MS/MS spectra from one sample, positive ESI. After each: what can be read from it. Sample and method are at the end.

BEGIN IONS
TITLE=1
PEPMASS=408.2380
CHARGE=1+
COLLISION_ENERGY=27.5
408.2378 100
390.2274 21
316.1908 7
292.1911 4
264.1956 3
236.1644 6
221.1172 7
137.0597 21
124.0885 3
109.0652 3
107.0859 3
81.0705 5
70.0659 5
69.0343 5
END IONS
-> Fragment formulas: 390.2274 C22H32NO5+, 221.1172 C13H17O3+, 137.0597 C8H9O2+. Ion C22H34NO6+, likely [M+H]+ of C22H33NO6; structure open.

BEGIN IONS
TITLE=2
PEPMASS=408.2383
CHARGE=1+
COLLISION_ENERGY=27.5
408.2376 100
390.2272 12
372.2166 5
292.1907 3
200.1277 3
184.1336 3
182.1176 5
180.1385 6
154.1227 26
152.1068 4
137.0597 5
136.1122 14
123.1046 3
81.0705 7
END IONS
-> Main product ions: 390.2272 C22H32NO5+, 180.1385 C11H18NO+, 154.1227 C9H16NO+, 137.0597 C8H9O2+, 136.1122 C9H14N+, 81.0705 C6H9+. Ion C22H34NO6+, likely [M+H]+ of C22H33NO6; structure open.

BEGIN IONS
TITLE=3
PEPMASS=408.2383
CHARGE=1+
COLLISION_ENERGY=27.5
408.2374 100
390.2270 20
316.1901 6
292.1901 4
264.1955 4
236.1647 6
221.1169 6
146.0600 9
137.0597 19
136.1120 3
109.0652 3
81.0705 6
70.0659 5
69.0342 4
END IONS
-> Main product ions: 390.2270 C22H32NO5+, 137.0597 C8H9O2+. Ion C22H34NO6+, likely [M+H]+ of C22H33NO6; structure open.

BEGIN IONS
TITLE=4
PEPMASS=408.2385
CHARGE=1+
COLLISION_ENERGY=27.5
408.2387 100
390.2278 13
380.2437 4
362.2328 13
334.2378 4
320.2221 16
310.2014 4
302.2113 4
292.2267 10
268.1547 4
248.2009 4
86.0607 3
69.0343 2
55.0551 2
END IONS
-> Main product ions: 390.2278 C22H32NO5+, 362.2328 C21H32NO4+, 320.2221 C19H30NO3+, 292.2267 C18H30NO2+. Ion C22H34NO6+, likely [M+H]+ of C22H33NO6; structure open. Class: Stemona alkaloids.
Candidates for C22H33NO6 [M+H]+, with the chance of each: 0.10 CC1CC(C2CCC3C(C4C(C)OC5C4OC(=O)C5(C)O)CCCCN23)OC1=O (in silico); 0.07 CCC1C2C(CCCN3C(C4CC(C)C(=O)O4)CCC23)OC12OC(=O)C(C)C2O; 0.83 not listed

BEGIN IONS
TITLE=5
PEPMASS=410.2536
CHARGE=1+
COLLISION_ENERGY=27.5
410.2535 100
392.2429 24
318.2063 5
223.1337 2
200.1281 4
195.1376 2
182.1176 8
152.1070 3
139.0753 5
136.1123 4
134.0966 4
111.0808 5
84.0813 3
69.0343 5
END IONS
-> Fragments: 392.2429 C22H34NO5+, 182.1176 C10H16NO2+, 111.0808 C7H11O+, 69.0343 C4H5O+. The ion is C22H36NO6+.

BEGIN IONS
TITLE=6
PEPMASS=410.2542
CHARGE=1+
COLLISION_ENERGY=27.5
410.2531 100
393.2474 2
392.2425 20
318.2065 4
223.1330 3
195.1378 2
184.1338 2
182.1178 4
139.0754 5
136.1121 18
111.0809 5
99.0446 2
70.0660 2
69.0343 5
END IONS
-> Peaks explained: 392.2425 C22H34NO5+, 182.1178 C10H16NO2+, 139.0754 C8H11O2+, 136.1121 C9H14N+, 111.0809 C7H11O+, 69.0343 C4H5O+. The ion is C22H36NO6+.

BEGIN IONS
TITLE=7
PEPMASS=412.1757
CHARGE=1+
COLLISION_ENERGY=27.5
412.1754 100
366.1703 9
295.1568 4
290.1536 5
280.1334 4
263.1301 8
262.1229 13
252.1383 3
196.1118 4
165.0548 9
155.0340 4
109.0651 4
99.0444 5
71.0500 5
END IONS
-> Main product ions: 366.1703 C22H24NO4+, 262.1229 C18H16NO+, 165.0548 C9H9O3+, 99.0444 C5H7O2+. The ion is C23H26NO6+.

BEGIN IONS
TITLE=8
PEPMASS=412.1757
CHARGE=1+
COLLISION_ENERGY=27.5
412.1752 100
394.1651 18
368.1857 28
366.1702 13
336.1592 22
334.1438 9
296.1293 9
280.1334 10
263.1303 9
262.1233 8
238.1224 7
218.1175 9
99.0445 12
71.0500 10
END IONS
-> Fragments: 394.1651 C23H24NO5+, 368.1857 C22H26NO4+, 336.1592 C21H22NO3+. Ion C23H26NO6+, likely [M+H]+ of C23H25NO6; structure open.

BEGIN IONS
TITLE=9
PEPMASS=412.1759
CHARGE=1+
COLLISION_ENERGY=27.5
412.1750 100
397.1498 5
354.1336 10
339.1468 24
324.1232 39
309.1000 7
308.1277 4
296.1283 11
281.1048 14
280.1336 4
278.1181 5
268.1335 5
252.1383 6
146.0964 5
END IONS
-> Fragments: 354.1336 C20H20NO5+, 324.1232 C19H18NO4+, 296.1283 C18H18NO3+, 252.1383 C17H18NO+. Ion C23H26NO6+, likely [M+H]+ of C23H25NO6; structure open.
Candidates for C23H25NO6 [M+H]+, with the chance of each: 0.43 CCOC(=O)N1CCc2cc(OC)c(OC)c3c2c1cc1cc(OC)c(OC)cc13; 0.57 not listed

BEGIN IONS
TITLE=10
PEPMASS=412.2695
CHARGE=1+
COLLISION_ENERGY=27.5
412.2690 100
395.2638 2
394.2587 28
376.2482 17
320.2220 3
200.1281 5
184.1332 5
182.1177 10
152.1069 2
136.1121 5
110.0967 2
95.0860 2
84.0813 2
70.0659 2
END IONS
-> Main product ions: 394.2587 C22H36NO5+, 376.2482 C22H34NO4+. Ion C22H38NO6+, likely [M+H]+ of C22H37NO6; structure open.

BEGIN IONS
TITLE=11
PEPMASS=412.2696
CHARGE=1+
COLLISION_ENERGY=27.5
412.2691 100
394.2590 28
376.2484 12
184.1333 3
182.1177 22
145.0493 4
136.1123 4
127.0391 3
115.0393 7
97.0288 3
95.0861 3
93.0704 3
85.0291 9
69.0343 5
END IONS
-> Ion C22H38NO6+, likely [M+H]+ of C22H37NO6; structure open.

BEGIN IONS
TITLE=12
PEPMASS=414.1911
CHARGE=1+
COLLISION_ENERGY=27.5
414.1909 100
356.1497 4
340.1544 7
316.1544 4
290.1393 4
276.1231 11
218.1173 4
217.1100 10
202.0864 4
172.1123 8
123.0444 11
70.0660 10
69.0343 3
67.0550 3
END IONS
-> Assigned ions: 276.1231 C15H18NO4+, 123.0444 C7H7O2+, 70.0660 C4H8N+. Ion C23H28NO6+, likely [M+H]+ of C23H27NO6; structure open.

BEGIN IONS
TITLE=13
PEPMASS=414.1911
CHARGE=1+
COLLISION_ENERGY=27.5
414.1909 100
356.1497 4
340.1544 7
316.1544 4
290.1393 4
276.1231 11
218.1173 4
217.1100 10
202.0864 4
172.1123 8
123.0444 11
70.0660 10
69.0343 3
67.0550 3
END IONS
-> Fragments: 340.1544 C20H22NO4+, 290.1393 C16H20NO4+, 276.1231 C15H18NO4+, 172.1123 C12H14N+, 123.0444 C7H7O2+, 70.0660 C4H8N+. Ion C23H28NO6+, likely [M+H]+ of C23H27NO6; structure open.

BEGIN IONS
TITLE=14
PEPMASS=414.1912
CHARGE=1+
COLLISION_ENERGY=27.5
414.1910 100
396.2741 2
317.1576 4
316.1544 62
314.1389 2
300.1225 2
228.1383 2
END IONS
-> Level 4: C23H28NO6+.

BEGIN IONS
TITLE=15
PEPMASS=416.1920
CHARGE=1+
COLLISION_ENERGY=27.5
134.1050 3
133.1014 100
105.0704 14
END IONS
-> Fragments: 133.1014 C10H13+, 105.0704 C8H9+. Ion C19H30NO9+, likely [M+NH4]+ of C19H26O9; structure open.
Candidates for C19H26O9 [M+NH4]+, with the chance of each: 0.16 CC(C)c1ccc(COC2OC(COC(=O)CC(=O)O)C(O)C(O)C2O)cc1 (in silico); 0.84 not listed

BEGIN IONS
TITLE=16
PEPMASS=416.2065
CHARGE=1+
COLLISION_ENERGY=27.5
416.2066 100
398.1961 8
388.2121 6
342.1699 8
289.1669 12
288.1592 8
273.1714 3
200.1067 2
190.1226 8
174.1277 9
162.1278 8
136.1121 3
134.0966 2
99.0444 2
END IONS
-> Main product ions: 288.1592 C17H22NO3+, 190.1226 C12H16NO+, 174.1277 C12H16N+. Ion C23H30NO6+, likely [M+H]+ of C23H29NO6; structure open. Class: Azepanes.
Candidates for C23H29NO6 [M+H]+, with the chance of each: 0.15 Protostemotinine, COC1=C(C)C(=O)OC12C(=O)C(C)=C1CCCCN3C(C4CC(C)C(=O)O4)CCC132; 0.85 not listed

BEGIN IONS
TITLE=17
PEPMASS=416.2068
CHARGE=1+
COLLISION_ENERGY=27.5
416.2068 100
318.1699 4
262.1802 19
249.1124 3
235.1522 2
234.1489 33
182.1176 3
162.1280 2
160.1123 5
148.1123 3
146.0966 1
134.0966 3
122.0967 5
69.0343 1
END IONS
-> Fragments: 318.1699 C18H24NO4+, 262.1802 C16H24NO2+, 234.1489 C14H20NO2+, 160.1123 C11H14N+, 134.0966 C9H12N+, 122.0967 C8H12N+. Ion C23H30NO6+, likely [M+H]+ of C23H29NO6; structure open.
Candidates for C23H29NO6 [M+H]+, with the chance of each: 0.10 COCCC=CC12C3CC4C5C(C)C(=C6OC(=O)C(C)=C6OC)OC5(O3)C1CCN42; 0.06 COC1=C(C)C(=O)OC1=C1OC2=CCCN3C(C4CC(C)C(=O)O4)CCC3C2C1C; 0.84 not listed

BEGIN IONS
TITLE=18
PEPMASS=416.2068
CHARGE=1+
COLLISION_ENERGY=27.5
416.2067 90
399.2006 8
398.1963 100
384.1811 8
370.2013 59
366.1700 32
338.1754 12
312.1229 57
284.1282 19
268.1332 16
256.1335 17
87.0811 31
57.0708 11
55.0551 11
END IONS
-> Fragment formulas: 398.1963 C23H28NO5+, 370.2013 C22H28NO4+. Ion C23H30NO6+, likely [M+H]+ of C23H29NO6; structure open.
Candidates for C23H29NO6 [M+H]+, with the chance of each: 0.47 Protostemotinine, COC1=C(C)C(=O)OC12C(=O)C(C)=C1CCCCN3C(C4CC(C)C(=O)O4)CCC132; 0.18 COCCCCOc1cc2c(cc1OC)-c1cc(=O)c(C(=O)O)cn1C(C(C)C)C2; 0.10 COCCC=CC12C3CC4C5C(C)C(=C6OC(=O)C(C)=C6OC)OC5(O3)C1CCN42; 0.25 not listed

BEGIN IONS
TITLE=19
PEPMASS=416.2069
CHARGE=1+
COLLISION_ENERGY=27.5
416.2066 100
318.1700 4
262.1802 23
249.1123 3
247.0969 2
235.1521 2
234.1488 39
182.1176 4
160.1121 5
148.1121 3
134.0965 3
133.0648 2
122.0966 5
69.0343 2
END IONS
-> Fragment formulas: 262.1802 C16H24NO2+, 234.1488 C14H20NO2+, 122.0966 C8H12N+. Ion C23H30NO6+, likely [M+H]+ of C23H29NO6; structure open.
Candidates for C23H29NO6 [M+H]+, with the chance of each: 0.10 COCCC=CC12C3CC4C5C(C)C(=C6OC(=O)C(C)=C6OC)OC5(O3)C1CCN42; 0.06 COC1=C(C)C(=O)OC1=C1OC2=CCCN3C(C4CC(C)C(=O)O4)CCC3C2C1C; 0.84 not listed

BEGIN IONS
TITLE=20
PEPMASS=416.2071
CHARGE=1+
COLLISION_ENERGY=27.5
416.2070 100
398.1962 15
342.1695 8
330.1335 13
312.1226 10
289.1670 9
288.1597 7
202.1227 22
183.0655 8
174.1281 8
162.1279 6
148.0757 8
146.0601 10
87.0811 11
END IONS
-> Assigned ions: 398.1962 C23H28NO5+, 330.1335 C18H20NO5+, 312.1226 C18H18NO4+, 202.1227 C13H16NO+, 146.0601 C9H8NO+, 87.0811 C5H11O+. The ion is C23H30NO6+.

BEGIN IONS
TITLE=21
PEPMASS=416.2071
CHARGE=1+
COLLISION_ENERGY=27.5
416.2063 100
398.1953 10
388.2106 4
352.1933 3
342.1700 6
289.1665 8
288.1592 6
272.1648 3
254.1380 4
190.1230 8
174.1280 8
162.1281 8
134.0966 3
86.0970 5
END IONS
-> Main product ions: 398.1953 C23H28NO5+, 342.1700 C20H24NO4+, 288.1592 C17H22NO3+, 190.1230 C12H16NO+, 174.1280 C12H16N+, 162.1281 C11H16N+. Ion C23H30NO6+, likely [M+H]+ of C23H29NO6; structure open. Class: Azepanes.
Candidates for C23H29NO6 [M+H]+, with the chance of each: 0.15 Protostemotinine, COC1=C(C)C(=O)OC12C(=O)C(C)=C1CCCCN3C(C4CC(C)C(=O)O4)CCC132; 0.85 not listed

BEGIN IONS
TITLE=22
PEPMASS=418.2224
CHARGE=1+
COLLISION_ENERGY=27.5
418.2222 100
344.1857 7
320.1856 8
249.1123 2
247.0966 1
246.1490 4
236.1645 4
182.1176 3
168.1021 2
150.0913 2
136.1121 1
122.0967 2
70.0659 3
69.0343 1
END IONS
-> The precursor loses C3H6O2 (methyl acetate or propionic acid) to 344.1857. C23H31NO6, [M+H]+, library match (level 2). SMILES COc1c(C2=C(C)C3C(CCCN4C(C5CC(C)C(=O)O5)CCC34)O2)oc(O)c1C.

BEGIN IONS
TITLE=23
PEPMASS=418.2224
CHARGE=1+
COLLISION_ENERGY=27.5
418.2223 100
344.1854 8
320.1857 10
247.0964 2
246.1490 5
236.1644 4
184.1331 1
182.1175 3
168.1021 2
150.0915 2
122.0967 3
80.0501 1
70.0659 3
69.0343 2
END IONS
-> Losses: C3H6O2 (methyl acetate or propionic acid) to 344.1854. [M+H]+ of C23H31NO6; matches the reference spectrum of COc1c(C2=C(C)C3C(CCCN4C(C5CC(C)C(=O)O5)CCC34)O2)oc(O)c1C. No standard was run, so an isomer is possible.

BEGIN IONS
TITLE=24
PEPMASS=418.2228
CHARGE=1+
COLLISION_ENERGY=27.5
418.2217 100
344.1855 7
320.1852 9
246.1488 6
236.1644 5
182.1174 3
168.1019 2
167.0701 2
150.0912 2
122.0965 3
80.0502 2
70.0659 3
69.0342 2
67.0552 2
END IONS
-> Losses: C3H6O2 (methyl acetate or propionic acid) to 344.1855. Level 3: C23H31NO6 | [M+H]+ | COc1c(C2=C(C)C3C(CCCN4C(C5CC(C)C(=O)O5)CCC34)O2)oc(O)c1C or isomer.

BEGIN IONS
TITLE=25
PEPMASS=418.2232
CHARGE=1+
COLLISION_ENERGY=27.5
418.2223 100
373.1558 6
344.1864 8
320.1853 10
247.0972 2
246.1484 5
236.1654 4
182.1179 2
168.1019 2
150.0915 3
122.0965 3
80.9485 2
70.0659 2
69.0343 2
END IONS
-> The ion is C23H32NO6+.

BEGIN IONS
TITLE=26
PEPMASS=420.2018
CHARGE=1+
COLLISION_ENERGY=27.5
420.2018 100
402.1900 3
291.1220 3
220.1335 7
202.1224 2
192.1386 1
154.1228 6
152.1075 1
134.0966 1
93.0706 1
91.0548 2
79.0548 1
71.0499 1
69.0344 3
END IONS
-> Main product ions: 220.1335 C13H18NO2+, 154.1228 C9H16NO+. Ion C22H30NO7+, likely [M+H]+ of C22H29NO7; structure open.

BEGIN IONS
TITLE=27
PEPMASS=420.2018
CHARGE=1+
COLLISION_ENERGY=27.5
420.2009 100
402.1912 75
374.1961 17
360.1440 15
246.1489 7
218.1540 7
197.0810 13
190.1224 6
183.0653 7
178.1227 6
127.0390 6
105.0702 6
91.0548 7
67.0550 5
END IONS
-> Ion C22H30NO7+, likely [M+H]+ of C22H29NO7; structure open.

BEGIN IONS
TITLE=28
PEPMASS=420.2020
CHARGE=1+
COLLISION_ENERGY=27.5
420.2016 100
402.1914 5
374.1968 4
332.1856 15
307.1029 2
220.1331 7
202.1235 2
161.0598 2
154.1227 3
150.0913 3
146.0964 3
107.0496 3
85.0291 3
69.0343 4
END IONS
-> Assigned ions: 402.1914 C22H28NO6+, 332.1856 C19H26NO4+, 220.1331 C13H18NO2+. Ion C22H30NO7+, likely [M+H]+ of C22H29NO7; structure open.

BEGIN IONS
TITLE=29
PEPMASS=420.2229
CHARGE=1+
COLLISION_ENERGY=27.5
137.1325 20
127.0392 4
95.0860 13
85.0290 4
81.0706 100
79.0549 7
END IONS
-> Fragment formulas: 137.1325 C10H17+, 95.0860 C7H11+, 81.0706 C6H9+, 79.0549 C6H7+. Ion C19H34NO9+, likely [M+NH4]+ of C19H30O9; structure open.
Candidates for C19H30O9 [M+NH4]+, with the chance of each: 0.44 C=CC(C)(CCC=C(C)C)OC1OC(COC(=O)CC(=O)O)C(O)C(O)C1O; 0.33 CC(C)=CCCC(C)=CCOC1OC(COC(=O)CC(=O)O)C(O)C(O)C1O; 0.23 not listed

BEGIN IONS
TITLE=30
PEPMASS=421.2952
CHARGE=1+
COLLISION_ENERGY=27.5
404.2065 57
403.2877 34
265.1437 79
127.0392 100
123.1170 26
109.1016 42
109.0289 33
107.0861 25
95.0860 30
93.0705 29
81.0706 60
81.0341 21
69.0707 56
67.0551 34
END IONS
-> Main product ions: 265.1437 C15H21O4+, 127.0392 C6H7O3+, 109.1016 C8H13+, 81.0706 C6H9+, 69.0707 C5H9+, 67.0551 C5H7+. The ion is C25H41O5+.

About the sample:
Source given for the study: Stemona japonica
MS platform: Q Exactive
Data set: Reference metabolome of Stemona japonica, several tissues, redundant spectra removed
